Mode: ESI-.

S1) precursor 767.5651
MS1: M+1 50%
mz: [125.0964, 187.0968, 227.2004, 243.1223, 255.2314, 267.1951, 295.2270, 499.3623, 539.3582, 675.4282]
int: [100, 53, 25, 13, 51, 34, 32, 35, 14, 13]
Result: Composition C44H79O10-; not identified further. Confidence 0.99. Observed at 3.9 min. Energy setting: 35.
Peak formulas, by exact mass: 125.0964 = C8H13O- | 187.0968 = C9H15O4- | 227.2004 = C14H27O2- | 243.1223 = C12H19O5- | 255.2314 = C16H31O2- | 267.1951 = C16H27O3- | 295.2270 = C18H31O3- | 499.3623 = C28H51O7- | 539.3582 = C30H51O8-

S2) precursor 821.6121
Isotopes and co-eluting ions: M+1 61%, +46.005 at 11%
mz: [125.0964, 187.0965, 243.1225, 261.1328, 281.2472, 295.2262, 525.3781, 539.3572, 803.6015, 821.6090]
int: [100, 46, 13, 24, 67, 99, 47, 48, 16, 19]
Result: Composition C48H85O10-; not identified further. Confidence 0.91. Observed at 4.9 min. Energy setting: 35.
Peak formulas, by exact mass: 125.0964 = C8H13O- | 187.0965 = C9H15O4- | 243.1225 = C12H19O5- | 261.1328 = C12H21O6- | 281.2472 = C18H33O2- | 295.2262 = C18H31O3- | 525.3781 = C30H53O7- | 539.3572 = C30H51O8- | 803.6015 = C48H83O9- | 821.6090 = C48H85O10- (precursor)

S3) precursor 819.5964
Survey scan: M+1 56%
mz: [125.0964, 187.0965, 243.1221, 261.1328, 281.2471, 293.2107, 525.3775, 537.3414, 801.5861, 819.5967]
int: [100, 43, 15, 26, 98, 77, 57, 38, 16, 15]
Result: Composition C48H83O10-; not identified further. Class: Glycerolipids. Confidence 0.99. Observed at 4.5 min. Energy setting: 35.
Peak formulas, by exact mass: 125.0964 = C8H13O- | 187.0965 = C9H15O4- | 243.1221 = C12H19O5- | 261.1328 = C12H21O6- | 281.2471 = C18H33O2- | 293.2107 = C18H29O3- | 525.3775 = C30H53O7- | 537.3414 = C30H49O8- | 801.5861 = C48H81O9- | 819.5967 = C48H83O10- (precursor)

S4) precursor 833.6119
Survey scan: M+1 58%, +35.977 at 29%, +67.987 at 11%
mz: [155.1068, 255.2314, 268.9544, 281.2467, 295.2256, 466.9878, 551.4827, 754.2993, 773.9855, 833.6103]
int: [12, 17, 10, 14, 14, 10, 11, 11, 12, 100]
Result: Not annotated. Observed at 4.1 min. Energy setting: 35.

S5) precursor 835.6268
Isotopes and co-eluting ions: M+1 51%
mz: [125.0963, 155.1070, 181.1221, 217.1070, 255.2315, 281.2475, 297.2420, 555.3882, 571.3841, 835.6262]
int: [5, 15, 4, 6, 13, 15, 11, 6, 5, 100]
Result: Composition C49H87O10-; not identified further. Confidence 0.95. Observed at 3.8 min. Energy setting: 35.
Peak formulas, by exact mass: 125.0963 = C8H13O- | 155.1070 = C9H15O2- | 181.1221 = C11H17O2- | 217.1070 = C10H17O5- | 255.2315 = C16H31O2- | 281.2475 = C18H33O2- | 297.2420 = C18H33O3- | 555.3882 = C31H55O8- | 571.3841 = C31H55O9- | 835.6262 = C49H87O10- (precursor)

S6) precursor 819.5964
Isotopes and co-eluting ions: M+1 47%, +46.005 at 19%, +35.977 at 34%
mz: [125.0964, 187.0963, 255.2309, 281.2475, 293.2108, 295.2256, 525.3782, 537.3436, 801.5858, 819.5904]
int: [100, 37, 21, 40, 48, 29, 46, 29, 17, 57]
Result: Composition C48H83O10-; not identified further. Class: Glycerolipids. Confidence 0.99. Observed at 4.2 min. Energy setting: 35.
Peak formulas, by exact mass: 125.0964 = C8H13O- | 187.0963 = C9H15O4- | 255.2309 = C16H31O2- | 281.2475 = C18H33O2- | 293.2108 = C18H29O3- | 295.2256 = C18H31O3- | 525.3782 = C30H53O7- | 537.3436 = C30H49O8- | 801.5858 = C48H81O9- | 819.5904 = C48H83O10- (precursor)

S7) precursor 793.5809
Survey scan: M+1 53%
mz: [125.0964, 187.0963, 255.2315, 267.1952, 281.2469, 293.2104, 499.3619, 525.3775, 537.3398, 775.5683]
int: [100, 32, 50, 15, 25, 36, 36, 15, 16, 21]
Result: Composition C46H81O10-; not identified further. Class: Glycerolipids. Confidence 0.96. Observed at 4.2 min. Energy setting: 35.
Peak formulas, by exact mass: 125.0964 = C8H13O- | 187.0963 = C9H15O4- | 255.2315 = C16H31O2- | 267.1952 = C16H27O3- | 281.2469 = C18H33O2- | 293.2104 = C18H29O3- | 499.3619 = C28H51O7- | 525.3775 = C30H53O7- | 537.3398 = C30H49O8- | 775.5683 = C46H79O9-

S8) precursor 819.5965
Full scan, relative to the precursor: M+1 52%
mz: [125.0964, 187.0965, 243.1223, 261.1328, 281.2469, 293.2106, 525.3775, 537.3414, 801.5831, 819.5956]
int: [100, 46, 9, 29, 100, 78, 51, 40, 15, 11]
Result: Composition C48H83O10-; not identified further. Class: Glycerolipids. Confidence 0.99. Observed at 4.4 min. Energy setting: 35.
Peak formulas, by exact mass: 125.0964 = C8H13O- | 187.0965 = C9H15O4- | 243.1223 = C12H19O5- | 261.1328 = C12H21O6- | 281.2469 = C18H33O2- | 293.2106 = C18H29O3- | 525.3775 = C30H53O7- | 537.3414 = C30H49O8- | 801.5831 = C48H81O9- | 819.5956 = C48H83O10- (precursor)

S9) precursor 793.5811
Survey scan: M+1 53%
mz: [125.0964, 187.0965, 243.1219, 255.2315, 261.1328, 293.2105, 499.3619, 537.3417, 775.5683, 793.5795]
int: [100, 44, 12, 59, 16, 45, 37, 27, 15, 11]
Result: Composition C46H81O10-; not identified further. Class: Glycerolipids. Confidence 0.96. Observed at 4.2 min. Energy setting: 35.
Peak formulas, by exact mass: 125.0964 = C8H13O- | 187.0965 = C9H15O4- | 243.1219 = C12H19O5- | 255.2315 = C16H31O2- | 261.1328 = C12H21O6- | 293.2105 = C18H29O3- | 499.3619 = C28H51O7- | 537.3417 = C30H49O8- | 775.5683 = C46H79O9- | 793.5795 = C46H81O10- (precursor)

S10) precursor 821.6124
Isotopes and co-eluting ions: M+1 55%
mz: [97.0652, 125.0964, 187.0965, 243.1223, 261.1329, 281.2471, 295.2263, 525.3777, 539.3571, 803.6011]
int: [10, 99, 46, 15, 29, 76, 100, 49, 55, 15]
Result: Composition C48H85O10-; not identified further. Confidence 0.91. Observed at 5.0 min. Energy setting: 35.
Peak formulas, by exact mass: 97.0652 = C6H9O- | 125.0964 = C8H13O- | 187.0965 = C9H15O4- | 243.1223 = C12H19O5- | 261.1329 = C12H21O6- | 281.2471 = C18H33O2- | 295.2263 = C18H31O3- | 525.3777 = C30H53O7- | 539.3571 = C30H51O8- | 803.6011 = C48H83O9-

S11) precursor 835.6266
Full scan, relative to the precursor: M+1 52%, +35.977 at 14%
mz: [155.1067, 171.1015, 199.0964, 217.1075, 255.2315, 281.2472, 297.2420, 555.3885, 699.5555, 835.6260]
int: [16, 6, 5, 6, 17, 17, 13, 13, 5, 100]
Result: Composition C49H87O10-; not identified further. Confidence 0.95. Observed at 3.9 min. Energy setting: 35.
Peak formulas, by exact mass: 155.1067 = C9H15O2- | 171.1015 = C9H15O3- | 199.0964 = C10H15O4- | 217.1075 = C10H17O5- | 255.2315 = C16H31O2- | 281.2472 = C18H33O2- | 297.2420 = C18H33O3- | 555.3885 = C31H55O8- | 699.5555 = C44H75O6- | 835.6260 = C49H87O10- (precursor)

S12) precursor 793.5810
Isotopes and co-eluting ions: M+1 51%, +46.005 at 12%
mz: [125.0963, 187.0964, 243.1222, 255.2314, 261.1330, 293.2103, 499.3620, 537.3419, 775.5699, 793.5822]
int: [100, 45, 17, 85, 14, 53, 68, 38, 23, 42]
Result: Composition C46H81O10-; not identified further. Class: Glycerolipids. Confidence 0.96. Observed at 4.5 min. Energy setting: 35.
Peak formulas, by exact mass: 125.0963 = C8H13O- | 187.0964 = C9H15O4- | 243.1222 = C12H19O5- | 255.2314 = C16H31O2- | 261.1330 = C12H21O6- | 293.2103 = C18H29O3- | 499.3620 = C28H51O7- | 537.3419 = C30H49O8- | 775.5699 = C46H79O9- | 793.5822 = C46H81O10- (precursor)

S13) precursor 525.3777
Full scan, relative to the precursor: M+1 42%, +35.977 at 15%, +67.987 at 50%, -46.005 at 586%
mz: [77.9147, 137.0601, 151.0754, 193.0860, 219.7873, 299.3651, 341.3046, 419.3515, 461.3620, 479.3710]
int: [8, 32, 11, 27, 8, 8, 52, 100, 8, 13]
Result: Composition C30H53O7-; not identified further. Confidence 0.99. Observed at 3.5 min. Energy setting: 35.
Peak formulas, by exact mass: 137.0601 = C8H9O2- | 151.0754 = C9H11O2- | 193.0860 = C11H13O3- | 341.3046 = C21H41O3- | 419.3515 = C27H47O3- | 461.3620 = C29H49O4- | 479.3710 = C29H51O5-

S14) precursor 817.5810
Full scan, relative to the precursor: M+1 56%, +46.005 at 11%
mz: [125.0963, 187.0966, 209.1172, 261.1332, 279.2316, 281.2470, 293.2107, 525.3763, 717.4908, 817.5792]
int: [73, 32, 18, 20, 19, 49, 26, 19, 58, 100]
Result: Composition C48H81O10-; not identified further. Confidence 0.96. Observed at 3.7 min. Energy setting: 35.
Peak formulas, by exact mass: 125.0963 = C8H13O- | 187.0966 = C9H15O4- | 209.1172 = C12H17O3- | 261.1332 = C12H21O6- | 279.2316 = C18H31O2- | 281.2470 = C18H33O2- | 293.2107 = C18H29O3- | 525.3763 = C30H53O7- | 717.4908 = C42H69O9- | 817.5792 = C48H81O10- (precursor)

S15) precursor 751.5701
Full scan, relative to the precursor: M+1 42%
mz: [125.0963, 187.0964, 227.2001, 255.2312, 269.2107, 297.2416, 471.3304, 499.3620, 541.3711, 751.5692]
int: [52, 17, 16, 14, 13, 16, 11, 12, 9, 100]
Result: C44H79O9-; most likely C44H80O9 as [M-H]-. No structure assigned. Confidence 0.94. Observed at 4.1 min. Energy setting: 35.
Peak formulas, by exact mass: 125.0963 = C8H13O- | 187.0964 = C9H15O4- | 227.2001 = C14H27O2- | 255.2312 = C16H31O2- | 269.2107 = C16H29O3- | 297.2416 = C18H33O3- | 471.3304 = C26H47O7- | 499.3620 = C28H51O7- | 541.3711 = C30H53O8- | 751.5692 = C44H79O9- (precursor)

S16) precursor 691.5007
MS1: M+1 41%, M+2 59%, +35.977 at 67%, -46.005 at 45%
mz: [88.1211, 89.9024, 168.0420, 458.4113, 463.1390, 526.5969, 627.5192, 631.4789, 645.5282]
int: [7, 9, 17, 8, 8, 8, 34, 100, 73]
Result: sphingomyelin; SM 30:1;O2; C35H71N2O6P; [M+HCOO]-. Observed at 4.2 min. Energy setting: 35.
Peak formulas, by exact mass: 168.0420 = C4H11NO4P- | 631.4789 = C34H68N2O6P-

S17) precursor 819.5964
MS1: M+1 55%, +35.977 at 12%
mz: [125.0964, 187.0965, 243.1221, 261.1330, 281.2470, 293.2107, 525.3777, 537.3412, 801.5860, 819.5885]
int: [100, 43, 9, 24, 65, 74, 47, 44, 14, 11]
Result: Composition C48H83O10-; not identified further. Class: Glycerolipids. Confidence 0.99. Observed at 4.3 min. Energy setting: 35.
Peak formulas, by exact mass: 125.0964 = C8H13O- | 187.0965 = C9H15O4- | 243.1221 = C12H19O5- | 261.1330 = C12H21O6- | 281.2470 = C18H33O2- | 293.2107 = C18H29O3- | 525.3777 = C30H53O7- | 537.3412 = C30H49O8- | 801.5860 = C48H81O9- | 819.5885 = C48H83O10- (precursor)

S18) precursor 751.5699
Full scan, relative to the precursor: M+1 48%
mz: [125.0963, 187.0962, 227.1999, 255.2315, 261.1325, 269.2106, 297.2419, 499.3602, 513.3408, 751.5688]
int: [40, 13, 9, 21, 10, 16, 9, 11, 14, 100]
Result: C44H79O9-; most likely C44H80O9 as [M-H]-. No structure assigned. Confidence 0.95. Observed at 4.1 min. Energy setting: 35.
Peak formulas, by exact mass: 125.0963 = C8H13O- | 187.0962 = C9H15O4- | 227.1999 = C14H27O2- | 255.2315 = C16H31O2- | 261.1325 = C12H21O6- | 269.2106 = C16H29O3- | 297.2419 = C18H33O3- | 499.3602 = C28H51O7- | 513.3408 = C28H49O8- | 751.5688 = C44H79O9- (precursor)

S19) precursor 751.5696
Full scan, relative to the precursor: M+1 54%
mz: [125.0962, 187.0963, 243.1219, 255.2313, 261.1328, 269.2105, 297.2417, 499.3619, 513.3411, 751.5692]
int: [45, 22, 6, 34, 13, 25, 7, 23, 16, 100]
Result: C44H79O9-; most likely C44H80O9 as [M-H]-. No structure assigned. Confidence 0.94. Observed at 4.2 min. Energy setting: 35.
Peak formulas, by exact mass: 125.0962 = C8H13O- | 187.0963 = C9H15O4- | 243.1219 = C12H19O5- | 255.2313 = C16H31O2- | 261.1328 = C12H21O6- | 269.2105 = C16H29O3- | 297.2417 = C18H33O3- | 499.3619 = C28H51O7- | 513.3411 = C28H49O8- | 751.5692 = C44H79O9- (precursor)

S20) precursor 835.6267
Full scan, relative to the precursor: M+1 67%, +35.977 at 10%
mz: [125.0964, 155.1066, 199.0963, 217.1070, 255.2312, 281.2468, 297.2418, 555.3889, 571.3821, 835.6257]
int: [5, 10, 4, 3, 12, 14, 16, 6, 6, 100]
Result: Composition C49H87O10-; not identified further. Confidence 0.95. Observed at 3.7 min. Energy setting: 35.
Peak formulas, by exact mass: 125.0964 = C8H13O- | 155.1066 = C9H15O2- | 199.0963 = C10H15O4- | 217.1070 = C10H17O5- | 255.2312 = C16H31O2- | 281.2468 = C18H33O2- | 297.2418 = C18H33O3- | 555.3889 = C31H55O8- | 571.3821 = C31H55O9- | 835.6257 = C49H87O10- (precursor)

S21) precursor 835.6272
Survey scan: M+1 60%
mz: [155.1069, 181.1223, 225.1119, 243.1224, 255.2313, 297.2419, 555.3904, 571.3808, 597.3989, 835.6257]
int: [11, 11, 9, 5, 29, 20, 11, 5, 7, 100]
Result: Composition C49H87O10-; not identified further. Confidence 0.96. Observed at 4.0 min. Energy setting: 35.
Peak formulas, by exact mass: 155.1069 = C9H15O2- | 181.1223 = C11H17O2- | 225.1119 = C12H17O4- | 243.1224 = C12H19O5- | 255.2313 = C16H31O2- | 297.2419 = C18H33O3- | 555.3904 = C31H55O8- | 571.3808 = C31H55O9- | 597.3989 = C33H57O9- | 835.6257 = C49H87O10- (precursor)

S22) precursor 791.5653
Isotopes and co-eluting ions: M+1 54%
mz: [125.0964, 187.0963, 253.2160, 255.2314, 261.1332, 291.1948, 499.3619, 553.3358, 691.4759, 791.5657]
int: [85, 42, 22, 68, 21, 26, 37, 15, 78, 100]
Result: Composition C46H79O10-; not identified further. Class: Glycerolipids. Confidence 0.97. Observed at 3.7 min. Energy setting: 35.
Peak formulas, by exact mass: 125.0964 = C8H13O- | 187.0963 = C9H15O4- | 253.2160 = C16H29O2- | 255.2314 = C16H31O2- | 261.1332 = C12H21O6- | 291.1948 = C18H27O3- | 499.3619 = C28H51O7- | 553.3358 = C30H49O9- | 691.4759 = C40H67O9- | 791.5657 = C46H79O10- (precursor)

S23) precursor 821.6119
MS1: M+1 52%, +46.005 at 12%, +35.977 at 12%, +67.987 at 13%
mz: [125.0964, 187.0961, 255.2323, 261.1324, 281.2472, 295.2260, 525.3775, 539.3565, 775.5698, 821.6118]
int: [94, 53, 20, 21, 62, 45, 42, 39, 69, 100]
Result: Composition C48H85O10-; not identified further. Confidence 0.91. Observed at 4.6 min. Energy setting: 35.
Peak formulas, by exact mass: 125.0964 = C8H13O- | 187.0961 = C9H15O4- | 255.2323 = C16H31O2- | 261.1324 = C12H21O6- | 281.2472 = C18H33O2- | 295.2260 = C18H31O3- | 525.3775 = C30H53O7- | 539.3565 = C30H51O8- | 775.5698 = C46H79O9- | 821.6118 = C48H85O10- (precursor)

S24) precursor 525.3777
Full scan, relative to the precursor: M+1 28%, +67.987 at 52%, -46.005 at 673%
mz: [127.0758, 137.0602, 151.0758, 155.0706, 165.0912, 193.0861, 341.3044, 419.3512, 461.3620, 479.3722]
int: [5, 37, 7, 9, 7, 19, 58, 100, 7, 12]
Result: Composition C30H53O7-; not identified further. Confidence 0.99. Observed at 3.5 min. Energy setting: 35.
Peak formulas, by exact mass: 127.0758 = C7H11O2- | 137.0602 = C8H9O2- | 151.0758 = C9H11O2- | 155.0706 = C8H11O3- | 165.0912 = C10H13O2- | 193.0861 = C11H13O3- | 341.3044 = C21H41O3- | 419.3512 = C27H47O3- | 461.3620 = C29H49O4- | 479.3722 = C29H51O5-

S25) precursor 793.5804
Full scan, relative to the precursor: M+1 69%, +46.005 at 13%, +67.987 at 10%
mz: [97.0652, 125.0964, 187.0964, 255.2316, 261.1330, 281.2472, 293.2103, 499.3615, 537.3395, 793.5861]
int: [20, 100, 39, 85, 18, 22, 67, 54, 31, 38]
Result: Composition C46H81O10-; not identified further. Class: Glycerolipids. Confidence 0.96. Observed at 4.5 min. Energy setting: 35.
Peak formulas, by exact mass: 97.0652 = C6H9O- | 125.0964 = C8H13O- | 187.0964 = C9H15O4- | 255.2316 = C16H31O2- | 261.1330 = C12H21O6- | 281.2472 = C18H33O2- | 293.2103 = C18H29O3- | 499.3615 = C28H51O7- | 537.3395 = C30H49O8- | 793.5861 = C46H81O10- (precursor)

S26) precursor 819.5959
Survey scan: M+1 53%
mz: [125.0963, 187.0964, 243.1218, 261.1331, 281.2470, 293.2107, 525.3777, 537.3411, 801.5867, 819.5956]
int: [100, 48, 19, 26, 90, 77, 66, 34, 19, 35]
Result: Composition C48H83O10-; not identified further. Class: Glycerolipids. Confidence 0.99. Observed at 4.5 min. Energy setting: 35.
Peak formulas, by exact mass: 125.0963 = C8H13O- | 187.0964 = C9H15O4- | 243.1218 = C12H19O5- | 261.1331 = C12H21O6- | 281.2470 = C18H33O2- | 293.2107 = C18H29O3- | 525.3777 = C30H53O7- | 537.3411 = C30H49O8- | 801.5867 = C48H81O9- | 819.5956 = C48H83O10- (precursor)

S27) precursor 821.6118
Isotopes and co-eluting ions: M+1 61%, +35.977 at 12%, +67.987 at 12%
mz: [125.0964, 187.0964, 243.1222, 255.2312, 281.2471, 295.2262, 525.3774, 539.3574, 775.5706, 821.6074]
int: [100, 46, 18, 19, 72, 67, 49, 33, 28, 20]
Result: Composition C48H85O10-; not identified further. Confidence 0.91. Observed at 4.9 min. Energy setting: 35.
Peak formulas, by exact mass: 125.0964 = C8H13O- | 187.0964 = C9H15O4- | 243.1222 = C12H19O5- | 255.2312 = C16H31O2- | 281.2471 = C18H33O2- | 295.2262 = C18H31O3- | 525.3774 = C30H53O7- | 539.3574 = C30H51O8- | 775.5706 = C46H79O9- | 821.6074 = C48H85O10- (precursor)

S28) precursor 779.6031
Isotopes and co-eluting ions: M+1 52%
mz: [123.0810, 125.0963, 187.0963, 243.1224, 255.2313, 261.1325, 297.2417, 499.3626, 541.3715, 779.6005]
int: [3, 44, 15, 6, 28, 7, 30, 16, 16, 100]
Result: C46H83O9-; most likely C46H84O9 as [M-H]-. No structure assigned. Confidence 0.98. Observed at 5.0 min. Energy setting: 35.
Peak formulas, by exact mass: 123.0810 = C8H11O- | 125.0963 = C8H13O- | 187.0963 = C9H15O4- | 243.1224 = C12H19O5- | 255.2313 = C16H31O2- | 261.1325 = C12H21O6- | 297.2417 = C18H33O3- | 499.3626 = C28H51O7- | 541.3715 = C30H53O8- | 779.6005 = C46H83O9- (precursor)

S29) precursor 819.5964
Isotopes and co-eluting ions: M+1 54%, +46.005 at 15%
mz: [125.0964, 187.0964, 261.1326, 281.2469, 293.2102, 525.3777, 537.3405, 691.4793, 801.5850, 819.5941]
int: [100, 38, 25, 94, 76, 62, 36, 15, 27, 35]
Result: Composition C48H83O10-; not identified further. Class: Glycerolipids. Confidence 0.99. Observed at 4.6 min. Energy setting: 35.
Peak formulas, by exact mass: 125.0964 = C8H13O- | 187.0964 = C9H15O4- | 261.1326 = C12H21O6- | 281.2469 = C18H33O2- | 293.2102 = C18H29O3- | 525.3777 = C30H53O7- | 537.3405 = C30H49O8- | 691.4793 = C40H67O9- | 801.5850 = C48H81O9- | 819.5941 = C48H83O10- (precursor)

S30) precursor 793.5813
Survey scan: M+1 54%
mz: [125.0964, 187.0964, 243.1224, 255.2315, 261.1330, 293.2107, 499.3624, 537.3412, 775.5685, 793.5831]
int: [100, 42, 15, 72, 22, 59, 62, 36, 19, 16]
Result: Composition C46H81O10-; not identified further. Class: Glycerolipids. Confidence 0.96. Observed at 4.3 min. Energy setting: 35.
Peak formulas, by exact mass: 125.0964 = C8H13O- | 187.0964 = C9H15O4- | 243.1224 = C12H19O5- | 255.2315 = C16H31O2- | 261.1330 = C12H21O6- | 293.2107 = C18H29O3- | 499.3624 = C28H51O7- | 537.3412 = C30H49O8- | 775.5685 = C46H79O9- | 793.5831 = C46H81O10- (precursor)

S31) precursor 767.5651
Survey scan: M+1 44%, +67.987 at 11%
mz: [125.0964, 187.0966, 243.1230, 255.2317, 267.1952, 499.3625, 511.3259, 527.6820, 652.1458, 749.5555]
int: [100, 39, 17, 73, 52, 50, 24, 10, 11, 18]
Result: Composition C44H79O10-; not identified further. Confidence 0.99. Observed at 4.1 min. Energy setting: 35.
Peak formulas, by exact mass: 125.0964 = C8H13O- | 187.0966 = C9H15O4- | 243.1230 = C12H19O5- | 255.2317 = C16H31O2- | 267.1952 = C16H27O3- | 499.3625 = C28H51O7- | 511.3259 = C28H47O8- | 749.5555 = C44H77O9-

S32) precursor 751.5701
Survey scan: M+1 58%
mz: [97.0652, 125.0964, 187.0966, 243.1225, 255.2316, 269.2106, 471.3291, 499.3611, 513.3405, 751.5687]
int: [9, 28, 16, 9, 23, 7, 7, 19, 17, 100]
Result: C44H79O9-; most likely C44H80O9 as [M-H]-. No structure assigned. Confidence 0.92. Observed at 4.3 min. Energy setting: 35.
Peak formulas, by exact mass: 97.0652 = C6H9O- | 125.0964 = C8H13O- | 187.0966 = C9H15O4- | 243.1225 = C12H19O5- | 255.2316 = C16H31O2- | 269.2106 = C16H29O3- | 471.3291 = C26H47O7- | 499.3611 = C28H51O7- | 513.3405 = C28H49O8- | 751.5687 = C44H79O9- (precursor)

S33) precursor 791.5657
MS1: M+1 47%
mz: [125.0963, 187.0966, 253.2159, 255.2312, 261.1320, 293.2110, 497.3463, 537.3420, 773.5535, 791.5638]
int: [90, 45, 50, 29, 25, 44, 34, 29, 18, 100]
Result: Composition C46H79O10-; not identified further. Confidence 0.97. Observed at 3.5 min. Energy setting: 35.
Peak formulas, by exact mass: 125.0963 = C8H13O- | 187.0966 = C9H15O4- | 253.2159 = C16H29O2- | 255.2312 = C16H31O2- | 261.1320 = C12H21O6- | 293.2110 = C18H29O3- | 497.3463 = C28H49O7- | 537.3420 = C30H49O8- | 773.5535 = C46H77O9- | 791.5638 = C46H79O10- (precursor)

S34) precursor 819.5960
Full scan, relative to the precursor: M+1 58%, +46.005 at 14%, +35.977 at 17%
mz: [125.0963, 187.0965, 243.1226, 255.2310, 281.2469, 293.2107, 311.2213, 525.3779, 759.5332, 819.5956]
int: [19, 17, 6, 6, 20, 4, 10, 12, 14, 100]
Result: Composition C48H83O10-; not identified further. Class: Glycerolipids. Confidence 0.98. Observed at 3.8 min. Energy setting: 35.
Peak formulas, by exact mass: 125.0963 = C8H13O- | 187.0965 = C9H15O4- | 243.1226 = C12H19O5- | 255.2310 = C16H31O2- | 281.2469 = C18H33O2- | 293.2107 = C18H29O3- | 311.2213 = C18H31O4- | 525.3779 = C30H53O7- | 759.5332 = C45H75O9- | 819.5956 = C48H83O10- (precursor)

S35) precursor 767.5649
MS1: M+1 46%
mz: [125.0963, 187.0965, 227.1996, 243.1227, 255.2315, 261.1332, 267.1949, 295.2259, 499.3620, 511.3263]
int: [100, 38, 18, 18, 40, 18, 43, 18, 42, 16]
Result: Composition C44H79O10-; not identified further. Class: Glycerolipids. Confidence 0.99. Observed at 4.0 min. Energy setting: 35.
Peak formulas, by exact mass: 125.0963 = C8H13O- | 187.0965 = C9H15O4- | 227.1996 = C14H27O2- | 243.1227 = C12H19O5- | 255.2315 = C16H31O2- | 261.1332 = C12H21O6- | 267.1949 = C16H27O3- | 295.2259 = C18H31O3- | 499.3620 = C28H51O7- | 511.3263 = C28H47O8-

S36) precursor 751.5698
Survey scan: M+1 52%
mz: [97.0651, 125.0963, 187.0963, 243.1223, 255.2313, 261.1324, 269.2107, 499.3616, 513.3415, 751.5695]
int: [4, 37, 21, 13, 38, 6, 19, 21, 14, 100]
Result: C44H79O9-; most likely C44H80O9 as [M-H]-. No structure assigned. Confidence 0.95. Observed at 4.3 min. Energy setting: 35.
Peak formulas, by exact mass: 97.0651 = C6H9O- | 125.0963 = C8H13O- | 187.0963 = C9H15O4- | 243.1223 = C12H19O5- | 255.2313 = C16H31O2- | 261.1324 = C12H21O6- | 269.2107 = C16H29O3- | 499.3616 = C28H51O7- | 513.3415 = C28H49O8- | 751.5695 = C44H79O9- (precursor)

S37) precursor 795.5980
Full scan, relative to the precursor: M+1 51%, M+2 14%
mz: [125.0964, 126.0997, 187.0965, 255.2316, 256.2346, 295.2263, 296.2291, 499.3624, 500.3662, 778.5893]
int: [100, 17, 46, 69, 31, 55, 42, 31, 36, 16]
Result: Composition C46H83O10-; not identified further. Confidence 0.93. Observed at 5.0 min. Energy setting: 35.
Peak formulas, by exact mass: 125.0964 = C8H13O- | 187.0965 = C9H15O4- | 255.2316 = C16H31O2- | 295.2263 = C18H31O3- | 499.3624 = C28H51O7-

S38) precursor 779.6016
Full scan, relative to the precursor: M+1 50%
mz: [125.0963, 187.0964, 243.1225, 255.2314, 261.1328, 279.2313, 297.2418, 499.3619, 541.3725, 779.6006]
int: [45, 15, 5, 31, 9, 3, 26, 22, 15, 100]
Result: C46H83O9-; most likely C46H84O9 as [M-H]-. No structure assigned. Confidence 0.98. Observed at 5.0 min. Energy setting: 35.
Peak formulas, by exact mass: 125.0963 = C8H13O- | 187.0964 = C9H15O4- | 243.1225 = C12H19O5- | 255.2314 = C16H31O2- | 261.1328 = C12H21O6- | 279.2313 = C18H31O2- | 297.2418 = C18H33O3- | 499.3619 = C28H51O7- | 541.3725 = C30H53O8- | 779.6006 = C46H83O9- (precursor)

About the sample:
Organism: Homo sapiens
Instrument: Obitrap ID-X Tribrid
Clinical group: deceased body donor
Material: tibial bone
Method: HILIC, negative ESI, metabolomics
Decomposition stage: Fresh
Time: 2-10 days (fresh, pre-placement)
Study: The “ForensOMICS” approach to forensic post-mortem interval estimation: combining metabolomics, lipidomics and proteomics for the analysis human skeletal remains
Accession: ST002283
